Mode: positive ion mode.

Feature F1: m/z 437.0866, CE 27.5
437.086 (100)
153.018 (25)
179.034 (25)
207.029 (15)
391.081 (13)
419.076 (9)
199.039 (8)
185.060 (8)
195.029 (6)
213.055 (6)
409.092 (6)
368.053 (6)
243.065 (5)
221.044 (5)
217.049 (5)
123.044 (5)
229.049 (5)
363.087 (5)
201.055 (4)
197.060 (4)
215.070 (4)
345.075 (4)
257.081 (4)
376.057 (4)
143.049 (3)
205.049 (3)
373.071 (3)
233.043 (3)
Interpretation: Composition C23H17O9+; not identified further. Estimated probability 0.98.
Assigned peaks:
  123.044: C7H7O2+
  143.049: C10H7O+
  153.018: C7H5O4+
  179.034: C9H7O4+
  185.060: C12H9O2+
  195.029: C9H7O5+
  197.060: C13H9O2+
  199.039: C12H7O3+
  201.055: C12H9O3+
  205.049: C11H9O4+
  207.029: C10H7O5+
  213.055: C13H9O3+
  215.070: C13H11O3+
  217.049: C12H9O4+
  229.049: C13H9O4+
  243.065: C14H11O4+
  257.081: C15H13O4+
  345.075: C21H13O5+ loss of C2H4O4
  363.087: C21H15O6+ loss of C2H2O3
  368.053: C19H12O8+•
  373.071: C22H13O6+ loss of CH2O2 + H2O
  376.057: C21H12O7+•
  391.081: C22H15O7+ loss of CH2O2
  409.092: C22H17O8+ loss of CO
  419.076: C23H15O8+ loss of H2O
  437.086: precursor

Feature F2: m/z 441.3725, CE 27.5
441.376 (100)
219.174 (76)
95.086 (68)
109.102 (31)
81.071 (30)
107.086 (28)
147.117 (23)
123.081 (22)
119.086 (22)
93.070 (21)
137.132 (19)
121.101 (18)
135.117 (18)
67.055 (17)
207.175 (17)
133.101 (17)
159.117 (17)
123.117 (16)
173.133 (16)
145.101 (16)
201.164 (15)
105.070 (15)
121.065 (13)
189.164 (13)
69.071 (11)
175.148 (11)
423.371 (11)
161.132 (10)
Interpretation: Composition C30H49O2+; not identified further. Class: Prenol lipids. Estimated probability 1.00.
Assigned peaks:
  67.055: C5H7+
  69.071: C5H9+
  81.071: C6H9+
  93.070: C7H9+
  95.086: C7H11+
  105.070: C8H9+
  107.086: C8H11+
  109.102: C8H13+
  119.086: C9H11+
  121.065: C8H9O+
  121.101: C9H13+
  123.081: C8H11O+
  123.117: C9H15+
  133.101: C10H13+
  135.117: C10H15+
  137.132: C10H17+
  145.101: C11H13+
  147.117: C11H15+
  159.117: C12H15+
  161.132: C12H17+
  173.133: C13H17+
  175.148: C13H19+
  189.164: C14H21+
  201.164: C15H21+
  207.175: C14H23O+
  219.174: C15H23O+
  441.376: precursor

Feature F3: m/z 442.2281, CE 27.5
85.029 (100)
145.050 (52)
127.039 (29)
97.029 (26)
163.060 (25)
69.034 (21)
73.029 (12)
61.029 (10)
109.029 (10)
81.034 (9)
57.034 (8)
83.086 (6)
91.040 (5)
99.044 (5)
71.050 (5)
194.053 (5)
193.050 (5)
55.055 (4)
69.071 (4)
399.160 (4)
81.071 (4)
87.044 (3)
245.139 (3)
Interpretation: Likely formula C18H32O11 ([M+NH4]+, ion C18H36NO11+). Class: Fatty Acyls. Estimated probability 0.95.
Assigned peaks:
  55.055: C4H7+
  57.034: C3H5O+
  61.029: C2H5O2+
  69.034: C4H5O+
  69.071: C5H9+
  71.050: C4H7O+
  73.029: C3H5O2+
  81.034: C5H5O+
  83.086: C6H11+
  85.029: C4H5O2+
  91.040: C3H7O3+
  97.029: C5H5O2+
  99.044: C5H7O2+
  109.029: C6H5O2+
  127.039: C6H7O3+
  145.050: C6H9O4+
  163.060: C6H11O5+
  193.050: C10H9O4+

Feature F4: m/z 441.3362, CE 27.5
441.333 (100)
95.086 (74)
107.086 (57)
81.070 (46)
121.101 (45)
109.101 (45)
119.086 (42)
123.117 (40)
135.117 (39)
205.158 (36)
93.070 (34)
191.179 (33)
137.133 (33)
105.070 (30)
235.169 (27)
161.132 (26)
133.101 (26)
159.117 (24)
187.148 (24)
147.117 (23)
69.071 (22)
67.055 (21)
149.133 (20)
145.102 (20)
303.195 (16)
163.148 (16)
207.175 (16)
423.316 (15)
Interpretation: Level 3: related to the [M+H-H2O]+ ion of Katonic acid, CC1(C(=O)O)CCC2(C)CCC3(C)C(=CCC4C5(C)CCC(O)C(C)(C)C5CCC43C)C2C1, with +O -CH2 (+1.9793 Da). That gives C29H45O3+. Treat the relationship as a lead only.
Assigned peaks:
  67.055: C5H7+
  69.071: C5H9+
  81.070: C6H9+
  93.070: C7H9+
  95.086: C7H11+
  105.070: C8H9+
  107.086: C8H11+
  109.101: C8H13+
  119.086: C9H11+
  121.101: C9H13+
  123.117: C9H15+
  133.101: C10H13+
  135.117: C10H15+
  137.133: C10H17+
  145.102: C11H13+
  147.117: C11H15+
  149.133: C11H17+
  159.117: C12H15+
  161.132: C12H17+
  163.148: C12H19+
  187.148: C14H19+
  191.179: C14H23+
  205.158: C14H21O+
  207.175: C14H23O+
  235.169: C15H23O2+
  303.195: C19H27O3+
  441.333: precursor

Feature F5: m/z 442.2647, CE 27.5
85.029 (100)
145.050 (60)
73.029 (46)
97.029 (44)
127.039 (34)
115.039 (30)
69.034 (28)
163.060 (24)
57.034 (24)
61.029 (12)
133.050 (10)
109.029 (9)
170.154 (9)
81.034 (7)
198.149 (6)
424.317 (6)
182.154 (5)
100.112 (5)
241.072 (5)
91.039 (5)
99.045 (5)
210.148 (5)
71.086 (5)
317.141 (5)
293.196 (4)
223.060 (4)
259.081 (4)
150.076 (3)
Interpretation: Composition C19H40NO10+; not identified further. Class: Fatty Acyls. Estimated probability 1.00.
Assigned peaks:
  57.034: C3H5O+
  61.029: C2H5O2+
  69.034: C4H5O+
  71.086: C5H11+
  73.029: C3H5O2+
  81.034: C5H5O+
  85.029: C4H5O2+
  91.039: C3H7O3+
  97.029: C5H5O2+
  99.045: C5H7O2+
  109.029: C6H5O2+
  115.039: C5H7O3+
  127.039: C6H7O3+
  133.050: C5H9O4+
  145.050: C6H9O4+
  163.060: C6H11O5+
  170.154: C10H20NO+
  182.154: C11H20NO+
  198.149: C11H20NO2+
  210.148: C12H20NO2+
  223.060: C11H11O5+
  241.072: C11H13O6+
  293.196: C14H29O6+

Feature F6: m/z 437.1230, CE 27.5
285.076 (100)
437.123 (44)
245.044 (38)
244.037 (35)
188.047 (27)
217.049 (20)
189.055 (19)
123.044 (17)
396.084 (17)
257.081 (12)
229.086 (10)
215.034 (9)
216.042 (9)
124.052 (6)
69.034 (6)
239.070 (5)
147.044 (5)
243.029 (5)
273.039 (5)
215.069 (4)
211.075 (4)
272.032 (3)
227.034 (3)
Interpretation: Tentative composition C24H21O8+. Estimated probability 0.87.
Assigned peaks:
  69.034: C4H5O+
  123.044: C7H7O2+
  147.044: C9H7O2+
  188.047: C11H8O3+•
  189.055: C11H9O3+
  215.034: C12H7O4+
  217.049: C12H9O4+
  229.086: C14H13O3+
  239.070: C15H11O3+
  243.029: C13H7O5+
  244.037: C13H8O5+•
  245.044: C13H9O5+
  257.081: C15H13O4+
  273.039: C14H9O6+
  285.076: C16H13O5+
  396.084: C21H16O8+•
  437.123: precursor

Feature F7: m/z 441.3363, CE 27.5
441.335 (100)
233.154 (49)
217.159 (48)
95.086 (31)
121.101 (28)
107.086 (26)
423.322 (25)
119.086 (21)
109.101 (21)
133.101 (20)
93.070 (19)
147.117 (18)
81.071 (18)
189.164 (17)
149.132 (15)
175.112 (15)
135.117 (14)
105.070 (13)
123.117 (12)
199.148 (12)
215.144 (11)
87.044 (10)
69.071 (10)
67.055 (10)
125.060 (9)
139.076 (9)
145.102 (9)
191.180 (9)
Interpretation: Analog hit: Asiatic Acid | CC1CCC2(C(=O)O)CCC3(C)C(=CCC4C5(C)CC(O)C(O)C(C)(CO)C5CCC43C)C2C1C | [M+H-H2O]+ | delta -30.0106 | -CH2O. That gives C29H45O3+. The scaffold is a hypothesis.
Assigned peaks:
  67.055: C5H7+
  69.071: C5H9+
  81.071: C6H9+
  93.070: C7H9+
  95.086: C7H11+
  105.070: C8H9+
  107.086: C8H11+
  109.101: C8H13+
  119.086: C9H11+
  121.101: C9H13+
  133.101: C10H13+
  135.117: C10H15+
  145.102: C11H13+
  147.117: C11H15+
  149.132: C11H17+
  189.164: C14H21+
  191.180: C14H23+
  199.148: C15H19+
  217.159: C15H21O+
  441.335: precursor

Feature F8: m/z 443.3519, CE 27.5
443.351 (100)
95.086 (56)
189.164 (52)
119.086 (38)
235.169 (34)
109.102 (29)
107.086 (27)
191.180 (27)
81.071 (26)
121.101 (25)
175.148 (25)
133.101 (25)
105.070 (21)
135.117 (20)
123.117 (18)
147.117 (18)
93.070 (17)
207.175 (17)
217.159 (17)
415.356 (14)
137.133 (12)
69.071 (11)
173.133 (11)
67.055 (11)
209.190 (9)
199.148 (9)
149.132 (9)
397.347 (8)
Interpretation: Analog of Enoxolone (CC1(C(=O)O)CCC2(C)CCC3(C)C(=C2C1)CC(=O)C1C2(C)CCC(O)C(C)(C)C2CCC13C); mass difference -27.9949, -CO. Likely C29H46O3, observed as [M+H]+. Treat the relationship as a lead only.
Assigned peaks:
  67.055: C5H7+
  69.071: C5H9+
  81.071: C6H9+
  93.070: C7H9+
  95.086: C7H11+
  105.070: C8H9+
  107.086: C8H11+
  109.102: C8H13+
  119.086: C9H11+
  121.101: C9H13+
  123.117: C9H15+
  133.101: C10H13+
  135.117: C10H15+
  147.117: C11H15+
  149.132: C11H17+
  173.133: C13H17+
  175.148: C13H19+
  189.164: C14H21+
  191.180: C14H23+
  199.148: C15H19+
  207.175: C14H23O+
  217.159: C15H21O+
  235.169: C15H23O2+
  397.347: C28H45O+ loss of CH2O2
  443.351: precursor

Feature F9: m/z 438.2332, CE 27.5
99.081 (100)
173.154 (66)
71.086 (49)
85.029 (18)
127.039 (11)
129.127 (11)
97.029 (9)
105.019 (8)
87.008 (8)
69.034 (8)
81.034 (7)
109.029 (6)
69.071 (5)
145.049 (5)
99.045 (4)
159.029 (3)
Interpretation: Likely formula C19H32O10 ([M+NH4]+, ion C19H36NO10+). Estimated probability 0.98.
Assigned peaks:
  69.034: C4H5O+
  69.071: C5H9+
  71.086: C5H11+
  81.034: C5H5O+
  85.029: C4H5O2+
  87.008: C3H3O3+
  97.029: C5H5O2+
  99.081: C6H11O+
  105.019: C3H5O4+
  109.029: C6H5O2+
  127.039: C6H7O3+
  129.127: C8H17O+
  145.049: C6H9O4+
  173.154: C10H21O2+

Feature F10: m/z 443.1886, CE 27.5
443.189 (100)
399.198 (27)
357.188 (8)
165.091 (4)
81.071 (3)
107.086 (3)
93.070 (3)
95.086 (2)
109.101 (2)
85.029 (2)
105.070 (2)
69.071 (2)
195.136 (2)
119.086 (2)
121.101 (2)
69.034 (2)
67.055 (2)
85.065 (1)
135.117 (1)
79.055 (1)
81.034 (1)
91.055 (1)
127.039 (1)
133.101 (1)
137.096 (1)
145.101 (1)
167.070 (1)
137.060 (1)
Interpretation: Likely formula C19H32O10 ([M+Na]+, ion C19H32NaO10+). Estimated probability 0.94.
Assigned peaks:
  67.055: C5H7+
  69.034: C4H5O+
  69.071: C5H9+
  79.055: C6H7+
  81.034: C5H5O+
  81.071: C6H9+
  85.029: C4H5O2+
  85.065: C5H9O+
  91.055: C7H7+
  93.070: C7H9+
  95.086: C7H11+
  105.070: C8H9+
  107.086: C8H11+
  109.101: C8H13+
  119.086: C9H11+
  121.101: C9H13+
  127.039: C6H7O3+
  133.101: C10H13+
  135.117: C10H15+
  137.060: C8H9O2+
  137.096: C9H13O+
  145.101: C11H13+
  165.091: C10H13O2+
  167.070: C9H11O3+
  195.136: C10H20NaO2+
  357.188: C16H30NaO7+ loss of C3H2O3
  399.198: C18H32NaO8+ loss of CO2
  443.189: precursor

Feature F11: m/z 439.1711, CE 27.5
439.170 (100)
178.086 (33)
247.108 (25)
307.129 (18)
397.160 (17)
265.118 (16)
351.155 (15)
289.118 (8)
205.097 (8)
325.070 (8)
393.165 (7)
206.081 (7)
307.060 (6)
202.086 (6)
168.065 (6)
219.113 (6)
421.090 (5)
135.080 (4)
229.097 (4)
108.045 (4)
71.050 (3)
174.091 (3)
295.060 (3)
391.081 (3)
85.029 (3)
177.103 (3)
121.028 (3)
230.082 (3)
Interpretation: Tentative composition C20H27N2O9+. Estimated probability 0.53.
Assigned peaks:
  71.050: C4H7O+
  85.029: C4H5O2+
  108.045: C6H6NO+
  121.028: C7H5O2+
  135.080: C9H11O+
  168.065: C8H10NO3+
  174.091: C11H12NO+
  177.103: C10H13N2O+
  178.086: C10H12NO2+
  202.086: C12H12NO2+
  205.097: C11H13N2O2+
  206.081: C11H12NO3+
  219.113: C12H15N2O2+
  229.097: C13H13N2O2+
  230.082: C13H12NO3+
  247.108: C13H15N2O3+
  265.118: C13H17N2O4+
  289.118: C15H17N2O4+
  295.060: C17H11O5+
  307.060: C18H11O5+
  307.129: C15H19N2O5+
  325.070: C18H13O6+
  351.155: C17H23N2O6+ loss of C3H4O3
  393.165: C19H25N2O7+ loss of CH2O2
  397.160: C18H25N2O8+ loss of C2H2O
  439.170: precursor

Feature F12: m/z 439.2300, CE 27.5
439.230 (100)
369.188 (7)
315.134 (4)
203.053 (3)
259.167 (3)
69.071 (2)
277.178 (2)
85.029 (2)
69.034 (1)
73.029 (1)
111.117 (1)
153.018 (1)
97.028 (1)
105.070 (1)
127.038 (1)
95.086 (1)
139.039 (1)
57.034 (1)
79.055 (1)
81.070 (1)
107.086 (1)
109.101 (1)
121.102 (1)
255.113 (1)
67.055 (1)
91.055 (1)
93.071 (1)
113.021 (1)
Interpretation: Likely formula C21H36O8 ([M+Na]+, ion C21H36NaO8+). Class: Prenol lipids. Estimated probability 0.97.
Assigned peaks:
  57.034: C3H5O+
  67.055: C5H7+
  69.034: C4H5O+
  69.071: C5H9+
  73.029: C3H5O2+
  79.055: C6H7+
  81.070: C6H9+
  85.029: C4H5O2+
  91.055: C7H7+
  93.071: C7H9+
  95.086: C7H11+
  97.028: C5H5O2+
  105.070: C8H9+
  107.086: C8H11+
  109.101: C8H13+
  111.117: C8H15+
  113.021: C3H6NaO3+
  121.102: C9H13+
  127.038: C6H7O3+
  139.039: C7H7O3+
  153.018: C7H5O4+
  203.053: C6H12NaO6+
  259.167: C15H24NaO2+
  277.178: C15H26NaO3+
  369.188: C17H30NaO7+ loss of C4H6O
  439.230: precursor

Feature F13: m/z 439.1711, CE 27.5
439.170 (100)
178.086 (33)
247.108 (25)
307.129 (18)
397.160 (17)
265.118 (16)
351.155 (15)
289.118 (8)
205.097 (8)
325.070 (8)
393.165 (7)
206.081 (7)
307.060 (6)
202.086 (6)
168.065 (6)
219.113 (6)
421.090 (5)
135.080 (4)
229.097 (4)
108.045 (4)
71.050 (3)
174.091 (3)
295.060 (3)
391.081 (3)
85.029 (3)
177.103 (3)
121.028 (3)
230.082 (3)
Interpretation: Tentative composition C20H27N2O9+. Estimated probability 0.53.
Assigned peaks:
  71.050: C4H7O+
  85.029: C4H5O2+
  108.045: C6H6NO+
  121.028: C7H5O2+
  135.080: C9H11O+
  168.065: C8H10NO3+
  174.091: C11H12NO+
  177.103: C10H13N2O+
  178.086: C10H12NO2+
  202.086: C12H12NO2+
  205.097: C11H13N2O2+
  206.081: C11H12NO3+
  219.113: C12H15N2O2+
  229.097: C13H13N2O2+
  230.082: C13H12NO3+
  247.108: C13H15N2O3+
  265.118: C13H17N2O4+
  289.118: C15H17N2O4+
  295.060: C17H11O5+
  307.060: C18H11O5+
  307.129: C15H19N2O5+
  325.070: C18H13O6+
  351.155: C17H23N2O6+ loss of C3H4O3
  393.165: C19H25N2O7+ loss of CH2O2
  397.160: C18H25N2O8+ loss of C2H2O
  439.170: precursor

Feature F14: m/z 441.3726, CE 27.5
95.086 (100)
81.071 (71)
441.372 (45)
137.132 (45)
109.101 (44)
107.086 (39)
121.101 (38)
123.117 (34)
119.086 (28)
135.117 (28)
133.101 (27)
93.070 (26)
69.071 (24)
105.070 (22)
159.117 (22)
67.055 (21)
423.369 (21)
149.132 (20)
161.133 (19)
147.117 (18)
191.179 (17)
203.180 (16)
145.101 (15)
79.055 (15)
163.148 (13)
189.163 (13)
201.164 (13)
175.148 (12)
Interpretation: Composition C30H49O2+; not identified further. Class: Prenol lipids. Estimated probability 1.00.
Candidates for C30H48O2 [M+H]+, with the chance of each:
  allobetulone, CC1(C)CCC23CCC4(C)C(CCC5C6(C)CCC(=O)C(C)(C)C6CCC54C)C2C1OC3, p=0.08
  Betulinaldehyde, C=C(C)C1CCC2(C=O)CCC3(C)C(CCC4C5(C)CCC(O)C(C)(C)C5CCC43C)C12, p=0.04
  CC1(C)CCC23CCC4(C)C(CCC5C6(C)C(=O)CCC(C)(C)C6CCC54C)C2C1OC3, p=0.04
  C=C(C=O)C1CCC2(C)CCC3(C)C(CCC4C5(C)CCC(O)C(C)(C)C5CCC43C)C12, p=0.03
  none of these, p=0.81
Assigned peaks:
  67.055: C5H7+
  69.071: C5H9+
  79.055: C6H7+
  81.071: C6H9+
  93.070: C7H9+
  95.086: C7H11+
  105.070: C8H9+
  107.086: C8H11+
  109.101: C8H13+
  119.086: C9H11+
  121.101: C9H13+
  123.117: C9H15+
  133.101: C10H13+
  135.117: C10H15+
  137.132: C10H17+
  145.101: C11H13+
  147.117: C11H15+
  149.132: C11H17+
  159.117: C12H15+
  161.133: C12H17+
  163.148: C12H19+
  175.148: C13H19+
  189.163: C14H21+
  191.179: C14H23+
  201.164: C15H21+
  203.180: C15H23+
  441.372: precursor

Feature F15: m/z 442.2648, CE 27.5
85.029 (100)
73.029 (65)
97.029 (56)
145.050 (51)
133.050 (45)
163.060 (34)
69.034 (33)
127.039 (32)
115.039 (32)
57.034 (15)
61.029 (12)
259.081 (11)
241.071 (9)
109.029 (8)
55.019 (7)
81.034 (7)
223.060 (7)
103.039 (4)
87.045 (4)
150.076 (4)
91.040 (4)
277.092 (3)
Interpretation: [M+NH4]+ of 2-octoxy-6-[[(2S,3R,4S,5R)-3,4,5-trihydroxyoxan-2-yl]oxymethyl]oxane-3,4,5-triol (C19H36O10); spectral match. CCCCCCCCOC1OC(COC2OCC(O)C(O)C2O)C(O)C(O)C1O A positional isomer or stereoisomer could give the same spectrum. (Lipids and lipid-like molecules / Fatty Acyls).
Assigned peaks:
  55.019: C3H3O+
  57.034: C3H5O+
  61.029: C2H5O2+
  69.034: C4H5O+
  73.029: C3H5O2+
  81.034: C5H5O+
  85.029: C4H5O2+
  87.045: C4H7O2+
  91.040: C3H7O3+
  97.029: C5H5O2+
  103.039: C4H7O3+
  109.029: C6H5O2+
  115.039: C5H7O3+
  127.039: C6H7O3+
  133.050: C5H9O4+
  145.050: C6H9O4+
  150.076: C5H12NO4+
  163.060: C6H11O5+
  223.060: C11H11O5+
  241.071: C11H13O6+

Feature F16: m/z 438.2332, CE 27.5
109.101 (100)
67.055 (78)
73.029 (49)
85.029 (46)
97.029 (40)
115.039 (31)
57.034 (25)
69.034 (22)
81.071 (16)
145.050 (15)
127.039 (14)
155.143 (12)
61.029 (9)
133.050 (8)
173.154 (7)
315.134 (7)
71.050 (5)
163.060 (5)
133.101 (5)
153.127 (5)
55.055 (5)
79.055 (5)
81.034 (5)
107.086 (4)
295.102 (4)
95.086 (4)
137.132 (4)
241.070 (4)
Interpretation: Likely formula C19H32O10 ([M+NH4]+, ion C19H36NO10+). Class: Fatty Acyls. Estimated probability 0.97.
Candidates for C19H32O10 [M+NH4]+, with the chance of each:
  C=CC(CCC=CC)OC1OC(COC2OCC(O)C(O)C2O)C(O)C(O)C1O (in silico), p=0.13
  none of these, p=0.87
Assigned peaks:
  55.055: C4H7+
  57.034: C3H5O+
  61.029: C2H5O2+
  67.055: C5H7+
  69.034: C4H5O+
  71.050: C4H7O+
  73.029: C3H5O2+
  79.055: C6H7+
  81.034: C5H5O+
  81.071: C6H9+
  85.029: C4H5O2+
  97.029: C5H5O2+
  107.086: C8H11+
  109.101: C8H13+
  115.039: C5H7O3+
  127.039: C6H7O3+
  133.050: C5H9O4+
  133.101: C10H13+
  145.050: C6H9O4+
  153.127: C10H17O+
  155.143: C10H19O+
  163.060: C6H11O5+
  173.154: C10H21O2+
  295.102: C11H19O9+

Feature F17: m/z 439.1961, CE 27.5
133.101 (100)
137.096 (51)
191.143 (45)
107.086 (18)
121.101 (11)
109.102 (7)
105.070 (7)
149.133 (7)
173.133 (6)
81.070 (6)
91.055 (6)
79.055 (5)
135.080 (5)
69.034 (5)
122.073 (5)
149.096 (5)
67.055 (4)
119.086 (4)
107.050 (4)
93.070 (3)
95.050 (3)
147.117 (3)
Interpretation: Composition C22H31O9+; not identified further. Estimated probability 0.94.
Assigned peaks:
  67.055: C5H7+
  69.034: C4H5O+
  79.055: C6H7+
  81.070: C6H9+
  91.055: C7H7+
  105.070: C8H9+
  107.086: C8H11+
  109.102: C8H13+
  119.086: C9H11+
  121.101: C9H13+
  133.101: C10H13+
  135.080: C9H11O+
  137.096: C9H13O+
  149.096: C10H13O+
  149.133: C11H17+
  173.133: C13H17+
  191.143: C13H19O+

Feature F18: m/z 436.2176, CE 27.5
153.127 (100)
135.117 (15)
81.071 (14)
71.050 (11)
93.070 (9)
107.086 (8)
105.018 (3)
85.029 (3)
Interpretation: Likely formula C19H30O10 ([M+NH4]+, ion C19H34NO10+). Estimated probability 1.00.
Assigned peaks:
  71.050: C4H7O+
  81.071: C6H9+
  93.070: C7H9+
  107.086: C8H11+
  135.117: C10H15+
  153.127: C10H17O+

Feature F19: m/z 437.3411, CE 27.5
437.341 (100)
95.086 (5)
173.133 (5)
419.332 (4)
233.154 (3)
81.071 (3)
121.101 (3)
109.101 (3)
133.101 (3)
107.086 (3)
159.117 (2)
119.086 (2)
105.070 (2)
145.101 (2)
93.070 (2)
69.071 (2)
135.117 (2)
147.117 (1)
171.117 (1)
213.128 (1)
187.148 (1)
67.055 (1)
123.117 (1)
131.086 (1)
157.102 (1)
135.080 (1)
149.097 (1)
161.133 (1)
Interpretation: Composition C30H45O2+; not identified further. Class: Prenol lipids. Estimated probability 1.00.
Assigned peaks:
  67.055: C5H7+
  69.071: C5H9+
  81.071: C6H9+
  93.070: C7H9+
  95.086: C7H11+
  105.070: C8H9+
  107.086: C8H11+
  109.101: C8H13+
  119.086: C9H11+
  121.101: C9H13+
  123.117: C9H15+
  131.086: C10H11+
  133.101: C10H13+
  135.080: C9H11O+
  135.117: C10H15+
  145.101: C11H13+
  147.117: C11H15+
  149.097: C10H13O+
  157.102: C12H13+
  159.117: C12H15+
  161.133: C12H17+
  171.117: C13H15+
  173.133: C13H17+
  187.148: C14H19+
  213.128: C15H17O+
  233.154: C15H21O2+
  419.332: C30H43O+ loss of H2O
  437.341: precursor

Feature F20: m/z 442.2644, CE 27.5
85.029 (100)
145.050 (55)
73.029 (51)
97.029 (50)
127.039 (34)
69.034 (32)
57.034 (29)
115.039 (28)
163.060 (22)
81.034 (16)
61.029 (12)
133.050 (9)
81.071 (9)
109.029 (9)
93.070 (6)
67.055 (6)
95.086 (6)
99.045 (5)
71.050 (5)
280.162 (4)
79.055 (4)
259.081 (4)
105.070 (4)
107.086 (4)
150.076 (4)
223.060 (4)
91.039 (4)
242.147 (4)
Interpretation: Neutral formula C19H36O10 ([M+NH4]+); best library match 2-octoxy-6-[[(2S,3R,4S,5R)-3,4,5-trihydroxyoxan-2-yl]oxymethyl]oxane-3,4,5-triol, SMILES CCCCCCCCOC1OC(COC2OCC(O)C(O)C2O)C(O)C(O)C1O. Regioisomers cannot be ruled out by MS2. Compound class: Lipids and lipid-like molecules > Fatty Acyls.
Assigned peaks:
  57.034: C3H5O+
  61.029: C2H5O2+
  69.034: C4H5O+
  71.050: C4H7O+
  73.029: C3H5O2+
  81.034: C5H5O+
  85.029: C4H5O2+
  91.039: C3H7O3+
  97.029: C5H5O2+
  99.045: C5H7O2+
  109.029: C6H5O2+
  115.039: C5H7O3+
  127.039: C6H7O3+
  133.050: C5H9O4+
  145.050: C6H9O4+
  150.076: C5H12NO4+
  163.060: C6H11O5+
  223.060: C11H11O5+

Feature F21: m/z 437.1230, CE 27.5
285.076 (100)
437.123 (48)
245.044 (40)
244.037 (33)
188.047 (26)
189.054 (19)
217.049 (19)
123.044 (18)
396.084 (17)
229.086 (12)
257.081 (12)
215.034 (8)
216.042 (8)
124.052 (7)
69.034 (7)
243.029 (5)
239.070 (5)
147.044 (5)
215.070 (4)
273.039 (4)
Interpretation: Tentative composition C24H21O8+. Estimated probability 0.87.
Assigned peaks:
  69.034: C4H5O+
  123.044: C7H7O2+
  147.044: C9H7O2+
  188.047: C11H8O3+•
  189.054: C11H9O3+
  215.034: C12H7O4+
  215.070: C13H11O3+
  217.049: C12H9O4+
  229.086: C14H13O3+
  239.070: C15H11O3+
  243.029: C13H7O5+
  244.037: C13H8O5+•
  245.044: C13H9O5+
  257.081: C15H13O4+
  285.076: C16H13O5+
  396.084: C21H16O8+•
  437.123: precursor

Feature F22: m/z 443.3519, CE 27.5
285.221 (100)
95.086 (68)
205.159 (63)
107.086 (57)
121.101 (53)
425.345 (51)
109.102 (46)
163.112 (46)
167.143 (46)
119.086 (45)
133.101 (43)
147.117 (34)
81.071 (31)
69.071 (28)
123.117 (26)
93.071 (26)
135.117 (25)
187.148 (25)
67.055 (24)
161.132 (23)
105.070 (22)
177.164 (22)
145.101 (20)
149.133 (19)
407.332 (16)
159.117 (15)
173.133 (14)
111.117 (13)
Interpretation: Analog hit: Protopanaxatriol | CC(C)=CCCC(C)(O)C1CCC2(C)C1C(O)CC1C3(C)CCC(O)C(C)(C)C3C(O)CC12C | [M+H-2H2O]+ | delta +1.9793 | +O -CH2. Ion formula C29H47O3+. The link is tentative.
Assigned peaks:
  67.055: C5H7+
  69.071: C5H9+
  81.071: C6H9+
  93.071: C7H9+
  95.086: C7H11+
  105.070: C8H9+
  107.086: C8H11+
  109.102: C8H13+
  119.086: C9H11+
  121.101: C9H13+
  123.117: C9H15+
  133.101: C10H13+
  135.117: C10H15+
  145.101: C11H13+
  147.117: C11H15+
  149.133: C11H17+
  159.117: C12H15+
  161.132: C12H17+
  163.112: C11H15O+
  173.133: C13H17+
  177.164: C13H21+
  187.148: C14H19+
  205.159: C14H21O+
  285.221: C20H29O+
  407.332: C29H43O+ loss of 2 H2O

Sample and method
Source given for the study: Lespedeza thunbergii subsp. Formosa
Instrument: Q Exactive
Data set: Reference metabolome of Lespedeza thunbergii subsp. Formosa, several tissues, redundant spectra removed
